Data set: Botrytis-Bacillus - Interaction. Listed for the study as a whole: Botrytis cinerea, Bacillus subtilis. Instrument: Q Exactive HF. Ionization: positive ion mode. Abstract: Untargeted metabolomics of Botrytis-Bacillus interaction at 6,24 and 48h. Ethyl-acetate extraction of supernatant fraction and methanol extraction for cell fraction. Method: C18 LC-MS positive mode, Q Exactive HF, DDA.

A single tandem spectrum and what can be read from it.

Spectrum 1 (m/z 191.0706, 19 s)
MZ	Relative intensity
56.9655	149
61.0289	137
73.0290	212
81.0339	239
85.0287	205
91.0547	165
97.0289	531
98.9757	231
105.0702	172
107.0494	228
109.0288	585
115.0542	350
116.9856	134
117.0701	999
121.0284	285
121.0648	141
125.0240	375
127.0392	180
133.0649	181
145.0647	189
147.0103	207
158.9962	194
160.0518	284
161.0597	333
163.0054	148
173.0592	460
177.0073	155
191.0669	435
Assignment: Ion formula C11H11O3+; adduct and structure open. Confidence 0.99.
Peak assignments: 61.0289 C2H5O2+ (loss of C9H6O) | 73.0290 C3H5O2+ (loss of C8H6O) | 81.0339 C5H5O+ (loss of C6H6O2) | 85.0287 C4H5O2+ (loss of C7H6O) | 91.0547 C7H7+ (loss of C4H4O3) | 97.0289 C5H5O2+ (loss of C6H6O) | 105.0702 C8H9+ (loss of C3H2O3) | 107.0494 C7H7O+ (loss of C4H4O2) | 109.0288 C6H5O2+ (loss of C5H6O) | 115.0542 C9H7+ (loss of C2H4O3) | 117.0701 C9H9+ (loss of C2H2O3) | 121.0284 C7H5O2+ (loss of C4H6O) | 121.0648 C8H9O+ (loss of C3H2O2) | 125.0240 C6H5O3+ (loss of C5H6) | 127.0392 C6H7O3+ (loss of C5H4) | 133.0649 C9H9O+ (loss of C2H2O2) | 145.0647 C10H9O+ (loss of CH2O2) | 160.0518 C10H8O2+• | 161.0597 C10H9O2+ (loss of CH2O) | 173.0592 C11H9O2+ (loss of H2O)
